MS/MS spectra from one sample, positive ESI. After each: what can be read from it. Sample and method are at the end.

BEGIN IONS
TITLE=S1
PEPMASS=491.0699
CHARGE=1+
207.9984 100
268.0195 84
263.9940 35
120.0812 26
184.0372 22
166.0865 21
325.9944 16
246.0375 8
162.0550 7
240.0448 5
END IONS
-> Not annotated. Retention time: 0.7 min.

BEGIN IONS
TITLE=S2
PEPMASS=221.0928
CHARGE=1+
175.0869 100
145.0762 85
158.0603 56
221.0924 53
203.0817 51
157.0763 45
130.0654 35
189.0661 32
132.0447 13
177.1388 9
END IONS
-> The ion is C11H13N2O3+. Estimated probability 1.00. Retention time: 0.6 min.

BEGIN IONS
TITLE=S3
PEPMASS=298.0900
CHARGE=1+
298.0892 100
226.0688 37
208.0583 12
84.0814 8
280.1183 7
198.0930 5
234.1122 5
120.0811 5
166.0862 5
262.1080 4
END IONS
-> Likely formula C11H17NO7 ([M+Na]+, ion C11H17NNaO7+). Estimated probability 0.96. Retention time: 0.7 min.
Possible structures for C11H17NO7 [M+Na]+ (probability): CC(O)=NC1C2OCC(O2)C(O)C1OC(C)C(=O)O, p=0.28; CC(=O)NC1C2COC(O2)C(O)C1OC(C)C(=O)O, p=0.08; C=CC(=O)N(C(C)=O)C1C(O)OC(CO)C(O)C1O, p=0.06; something else, p=0.58

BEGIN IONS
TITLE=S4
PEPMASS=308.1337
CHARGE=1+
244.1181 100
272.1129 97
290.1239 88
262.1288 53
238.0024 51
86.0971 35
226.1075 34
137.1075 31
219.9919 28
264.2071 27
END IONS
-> Tentative composition C12H22NO8+. Estimated probability 0.57. Retention time: 0.7 min.

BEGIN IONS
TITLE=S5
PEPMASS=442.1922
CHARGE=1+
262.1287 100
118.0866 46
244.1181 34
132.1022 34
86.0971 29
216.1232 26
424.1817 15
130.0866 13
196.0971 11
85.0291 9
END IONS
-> Main product ions: 262.1287 C11H20NO6+, 244.1181 C11H18NO5+, 216.1232 C10H18NO4+, 132.1022 C6H14NO2+, 118.0866 C5H12NO2+, 86.0971 C5H12N+. The ion is C17H32NO12+. Estimated probability 0.97. Retention time: 0.4 min.

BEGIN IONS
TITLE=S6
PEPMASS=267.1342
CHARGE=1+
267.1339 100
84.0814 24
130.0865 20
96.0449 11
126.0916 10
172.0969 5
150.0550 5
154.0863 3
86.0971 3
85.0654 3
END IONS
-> Assigned ions: 130.0865 C6H12NO2+, 96.0449 C5H6NO+, 84.0814 C5H10N+. Likely formula C13H18N2O4 ([M+H]+, ion C13H19N2O4+). Estimated probability 0.70. Retention time: 0.5 min.
Possible structures for C13H18N2O4 [M+H]+ (probability): CC(=O)NC(CCCCn1ccc(=O)cc1)C(=O)O (in silico), p=0.12; CC(=O)NC(CCCC[n+]1cccc(O)c1)C(=O)[O-] (in silico), p=0.03; something else, p=0.85

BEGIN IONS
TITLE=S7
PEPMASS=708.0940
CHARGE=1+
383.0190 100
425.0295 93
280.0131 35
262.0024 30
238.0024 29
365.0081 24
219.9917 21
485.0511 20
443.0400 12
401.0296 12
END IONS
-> No annotation. Retention time: 0.7 min.

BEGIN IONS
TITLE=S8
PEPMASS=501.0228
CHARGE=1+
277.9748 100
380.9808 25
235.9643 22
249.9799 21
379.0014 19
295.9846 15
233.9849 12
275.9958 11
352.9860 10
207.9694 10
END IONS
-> Unknown. Retention time: 0.8 min.

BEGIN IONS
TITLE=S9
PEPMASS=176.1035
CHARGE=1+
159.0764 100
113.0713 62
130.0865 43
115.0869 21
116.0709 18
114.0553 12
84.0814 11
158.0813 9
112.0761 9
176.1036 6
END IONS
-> Formula C6H13N3O3, ion [M+H]+. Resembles Citrulline (NC(=O)NCCCC(N)C(=O)O) but not peak for peak; possibly an isomer. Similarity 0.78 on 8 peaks. Retention time: 0.4 min.

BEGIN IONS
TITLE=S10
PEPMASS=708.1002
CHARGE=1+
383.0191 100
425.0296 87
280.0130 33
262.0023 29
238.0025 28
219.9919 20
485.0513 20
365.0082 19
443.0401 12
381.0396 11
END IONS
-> Not annotated. Retention time: 0.8 min.

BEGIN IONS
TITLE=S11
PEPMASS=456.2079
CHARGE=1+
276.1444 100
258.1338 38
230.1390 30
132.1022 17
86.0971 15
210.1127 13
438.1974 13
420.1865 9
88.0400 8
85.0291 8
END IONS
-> The ion is C18H34NO12+. Estimated probability 1.00. Retention time: 0.6 min.

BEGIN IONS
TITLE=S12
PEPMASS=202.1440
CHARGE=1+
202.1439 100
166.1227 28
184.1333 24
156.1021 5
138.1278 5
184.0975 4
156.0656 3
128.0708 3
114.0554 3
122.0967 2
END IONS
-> Likely formula C10H19NO3 ([M+H]+, ion C10H20NO3+). Estimated probability 0.90. Retention time: 0.5 min.

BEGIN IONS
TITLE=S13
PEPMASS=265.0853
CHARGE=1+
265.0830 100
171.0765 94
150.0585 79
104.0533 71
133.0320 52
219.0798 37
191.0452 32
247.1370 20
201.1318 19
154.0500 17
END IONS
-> Fragments: 219.0798 C8H15N2O3S+, 171.0765 C7H11N2O3+, 154.0500 C7H8NO3+, 150.0585 C5H12NO2S+, 133.0320 C5H9O2S+, 104.0533 C4H10NS+. Tentative: Methionyl-Aspartate (C9H16N2O5S, [M+H]+), CSCCC(N)C(=O)NC(CC(=O)O)C(=O)O, or a close isomer. Retention time: 0.6 min.

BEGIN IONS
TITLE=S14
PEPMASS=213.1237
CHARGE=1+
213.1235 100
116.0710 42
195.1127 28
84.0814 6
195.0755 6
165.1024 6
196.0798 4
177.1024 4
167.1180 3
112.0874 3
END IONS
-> Fragments: 195.1127 C10H15N2O2+, 116.0710 C5H10NO2+, 84.0814 C5H10N+. The ion is C10H17N2O3+. Class: Carboxylic acids and derivatives. Estimated probability 1.00. Retention time: 0.4 min.

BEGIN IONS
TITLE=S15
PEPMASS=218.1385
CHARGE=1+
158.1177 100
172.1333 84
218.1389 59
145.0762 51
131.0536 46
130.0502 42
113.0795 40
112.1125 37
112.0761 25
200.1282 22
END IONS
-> The ion is C10H20NO4+. Estimated probability 0.99. Retention time: 0.7 min.

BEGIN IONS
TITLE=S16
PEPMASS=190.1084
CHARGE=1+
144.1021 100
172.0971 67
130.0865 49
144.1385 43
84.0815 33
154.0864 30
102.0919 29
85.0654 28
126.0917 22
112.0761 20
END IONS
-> The ion is C8H16NO4+. Estimated probability 1.00. Retention time: 0.7 min.

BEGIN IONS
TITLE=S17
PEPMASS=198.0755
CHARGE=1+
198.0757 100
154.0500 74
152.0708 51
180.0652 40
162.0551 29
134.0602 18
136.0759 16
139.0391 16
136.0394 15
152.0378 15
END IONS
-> Fragment formulas: 180.0652 C9H10NO3+, 162.0551 C9H8NO2+, 154.0500 C7H8NO3+, 152.0708 C8H10NO2+. The ion is C9H12NO4+. Estimated probability 0.99. Retention time: 0.4 min.
Possible structures for C9H11NO4 [M+H]+ (probability): CC(O)C1C(=O)N2C(C(=O)O)=CCC12, p=0.37; something else, p=0.63

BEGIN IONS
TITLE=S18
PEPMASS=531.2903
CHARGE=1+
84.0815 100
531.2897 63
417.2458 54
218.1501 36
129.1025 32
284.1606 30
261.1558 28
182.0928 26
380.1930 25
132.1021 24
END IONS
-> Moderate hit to None-AqKA[3-NH2-n], CC(N)C(=O)NC(CCC(=O)NC(CCCCNC(=O)C(N)CC(N)=O)C(=O)NC(C)C(=O)O)C(N)=O; C21H38N8O8 as [M+H]+. The formula is firmer than the structure. Retention time: 0.4 min.

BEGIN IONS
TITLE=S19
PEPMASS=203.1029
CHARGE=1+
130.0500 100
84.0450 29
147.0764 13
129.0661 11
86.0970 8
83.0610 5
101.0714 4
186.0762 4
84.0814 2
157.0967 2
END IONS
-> Likely formula C8H14N2O4 ([M+H]+, ion C8H15N2O4+). Class: Carboxylic acids and derivatives. Estimated probability 0.94. Retention time: 0.5 min.
Possible structures for C8H14N2O4 [M+H]+ (probability): propionylglutamine, CCC(=O)NC(CCC(N)=O)C(=O)O, p=0.17; 2,2-bis(propanoylamino)acetic acid, CCC(=O)NC(NC(=O)CC)C(=O)O, p=0.04; something else, p=0.79

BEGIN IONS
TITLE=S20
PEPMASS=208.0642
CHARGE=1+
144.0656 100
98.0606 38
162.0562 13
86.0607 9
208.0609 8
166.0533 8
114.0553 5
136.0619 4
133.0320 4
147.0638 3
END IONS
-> Main product ions: 144.0656 C6H10NO3+, 98.0606 C5H8NO+, 86.0607 C4H8NO+. Likely formula C7H13NO4S ([M+H]+, ion C7H14NO4S+). Estimated probability 0.97. Retention time: 0.4 min.
Possible structures for C7H13NO4S [M+H]+ (probability): N-Acetylmethionine sulfoxide, CC(=O)NC(CCS(C)=O)C(=O)O, p=0.23; something else, p=0.77

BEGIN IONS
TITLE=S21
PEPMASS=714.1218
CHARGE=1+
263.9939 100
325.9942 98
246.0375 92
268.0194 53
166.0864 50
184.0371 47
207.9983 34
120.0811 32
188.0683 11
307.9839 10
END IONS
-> Not annotated. Retention time: 0.7 min.

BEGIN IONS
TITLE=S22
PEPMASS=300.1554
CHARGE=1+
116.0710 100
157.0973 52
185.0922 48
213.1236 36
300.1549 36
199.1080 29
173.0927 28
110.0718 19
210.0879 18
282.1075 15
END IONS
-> Likely formula C13H21N3O5 ([M+H]+, ion C13H22N3O5+). Estimated probability 0.98. Retention time: 0.6 min.
Possible structures for C13H21N3O5 [M+H]+ (probability): Ser-Pro-Pro, NC(CO)C(=O)N1CCCC1C(=O)N1CCCC1C(=O)O, p=0.35; Pro-Ser-Pro, O=C(NC(CO)C(=O)N1CCCC1C(=O)O)C1CCCN1, p=0.10; something else, p=0.55

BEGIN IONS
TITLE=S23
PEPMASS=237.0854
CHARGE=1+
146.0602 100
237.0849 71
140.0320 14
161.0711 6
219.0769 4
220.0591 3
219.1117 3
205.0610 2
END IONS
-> No confident match or formula. Retention time: 0.6 min.

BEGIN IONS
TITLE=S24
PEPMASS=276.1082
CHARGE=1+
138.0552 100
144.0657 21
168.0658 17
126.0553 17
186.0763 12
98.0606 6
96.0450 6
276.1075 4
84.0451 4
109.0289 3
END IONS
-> The ion is C11H18NO7+. Class: Organooxygen compounds. Estimated probability 1.00. Retention time: 0.7 min.

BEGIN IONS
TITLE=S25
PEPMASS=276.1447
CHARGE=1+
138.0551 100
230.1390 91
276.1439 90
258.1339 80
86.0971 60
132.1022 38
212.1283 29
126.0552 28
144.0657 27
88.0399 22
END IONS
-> The ion is C12H22NO6+. Estimated probability 1.00. Retention time: 0.5 min.

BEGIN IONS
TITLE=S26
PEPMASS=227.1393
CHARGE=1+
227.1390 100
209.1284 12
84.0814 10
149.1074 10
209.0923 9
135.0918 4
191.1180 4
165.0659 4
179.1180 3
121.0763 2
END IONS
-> Assigned ions: 209.1284 C11H17N2O2+, 149.1074 C9H13N2+, 84.0814 C5H10N+. Likely formula C11H18N2O3 ([M+H]+, ion C11H19N2O3+). Estimated probability 0.92. Retention time: 0.5 min.

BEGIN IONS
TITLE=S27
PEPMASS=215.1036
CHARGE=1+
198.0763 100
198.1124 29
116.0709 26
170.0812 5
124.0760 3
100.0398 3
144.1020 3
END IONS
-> Likely formula C9H14N2O4 ([M+H]+, ion C9H15N2O4+). Estimated probability 0.94. Retention time: 0.7 min.
Possible structures for C9H14N2O4 [M+H]+ (probability): NC(=O)CCC(=O)N1CCCC1C(=O)O (in silico), p=0.22; something else, p=0.78

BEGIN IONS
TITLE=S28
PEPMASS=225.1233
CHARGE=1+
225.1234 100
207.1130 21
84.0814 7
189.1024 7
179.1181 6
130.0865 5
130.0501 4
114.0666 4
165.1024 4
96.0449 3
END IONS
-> The ion is C11H17N2O3+. Estimated probability 0.99. Retention time: 0.4 min.

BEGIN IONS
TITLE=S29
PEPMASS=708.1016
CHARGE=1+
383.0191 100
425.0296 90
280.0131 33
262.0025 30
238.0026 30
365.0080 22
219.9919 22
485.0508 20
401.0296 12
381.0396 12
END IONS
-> Not annotated. Retention time: 0.6 min.

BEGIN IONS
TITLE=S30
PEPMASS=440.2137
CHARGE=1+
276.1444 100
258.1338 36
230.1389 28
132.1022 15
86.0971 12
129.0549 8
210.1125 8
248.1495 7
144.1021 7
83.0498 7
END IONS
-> Likely formula C18H33NO11 ([M+H]+, ion C18H34NO11+). Estimated probability 0.95. Retention time: 0.6 min.

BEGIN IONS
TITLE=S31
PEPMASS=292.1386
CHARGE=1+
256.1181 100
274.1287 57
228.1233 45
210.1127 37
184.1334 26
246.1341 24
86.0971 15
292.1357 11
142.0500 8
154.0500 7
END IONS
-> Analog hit: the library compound | CC(C)CC(NC(C=O)C(O)C(O)C(O)CO)C(=O)O | [M+H]+ | delta -2.0157 | -H2. (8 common, 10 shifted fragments) Formula C12H21NO7, [M+H]+. The scaffold is a hypothesis. Retention time: 0.6 min.

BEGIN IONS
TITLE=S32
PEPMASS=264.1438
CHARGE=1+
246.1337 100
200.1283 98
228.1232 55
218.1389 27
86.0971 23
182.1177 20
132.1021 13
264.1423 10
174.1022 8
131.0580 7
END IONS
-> Peaks explained: 246.1337 C11H20NO5+, 200.1283 C10H18NO3+. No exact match. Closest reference: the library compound, CC(C)CC(NC(C=O)C(O)C(O)C(O)CO)C(=O)O ([M+H]+ 294.1547), shifted by -30.0106 (-CH2O). (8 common, 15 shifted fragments) Formula C11H21NO6, [M+H]+. The link is tentative. Retention time: 0.5 min.

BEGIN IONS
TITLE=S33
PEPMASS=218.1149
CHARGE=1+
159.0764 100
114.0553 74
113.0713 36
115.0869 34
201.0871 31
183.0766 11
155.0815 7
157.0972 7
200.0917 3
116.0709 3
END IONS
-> Tentative: Acetylcitrulline (C8H15N3O4, [M+H]+), CC(=O)NC(CCCNC(N)=O)C(=O)O, or a close isomer. Retention time: 0.5 min.

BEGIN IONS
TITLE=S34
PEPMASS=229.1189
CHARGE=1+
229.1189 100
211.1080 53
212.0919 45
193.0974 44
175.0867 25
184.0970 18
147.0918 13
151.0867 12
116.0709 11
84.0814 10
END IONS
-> Assigned ions: 212.0919 C10H14NO4+, 211.1080 C10H15N2O3+, 193.0974 C10H13N2O2+. Likely formula C10H16N2O4 ([M+H]+, ion C10H17N2O4+). Estimated probability 0.98. Retention time: 0.6 min.

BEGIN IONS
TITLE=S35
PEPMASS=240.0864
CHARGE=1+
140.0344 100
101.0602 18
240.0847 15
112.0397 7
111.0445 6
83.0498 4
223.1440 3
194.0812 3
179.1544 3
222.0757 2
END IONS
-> Likely formula C11H13NO5 ([M+H]+, ion C11H14NO5+). Estimated probability 0.92. Retention time: 0.5 min.

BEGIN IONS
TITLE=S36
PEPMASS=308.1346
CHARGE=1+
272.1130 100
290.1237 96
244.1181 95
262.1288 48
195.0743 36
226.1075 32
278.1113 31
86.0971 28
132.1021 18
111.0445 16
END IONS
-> Unassigned. Retention time: 0.5 min.

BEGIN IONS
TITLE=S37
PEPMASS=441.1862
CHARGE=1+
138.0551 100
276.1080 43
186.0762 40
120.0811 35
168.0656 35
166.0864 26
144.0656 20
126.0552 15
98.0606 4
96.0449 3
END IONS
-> Likely formula C20H28N2O9 ([M+H]+, ion C20H29N2O9+). Estimated probability 1.00. Retention time: 0.8 min.

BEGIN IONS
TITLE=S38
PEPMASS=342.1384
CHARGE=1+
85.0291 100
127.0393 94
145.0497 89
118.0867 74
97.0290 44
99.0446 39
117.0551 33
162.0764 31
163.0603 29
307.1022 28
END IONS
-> The ion is C12H24NO10+. Estimated probability 1.00. Retention time: 0.4 min.

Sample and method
Species: Mus musculus
MS platform: Q Exactive
Preparation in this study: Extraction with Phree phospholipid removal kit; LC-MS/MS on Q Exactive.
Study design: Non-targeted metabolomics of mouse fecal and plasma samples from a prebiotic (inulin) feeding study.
Run details: extract: Phree phospholipid removal kit; treatment: inulin prebiotic; material: feces
Study: Plasma and Fecal Samples
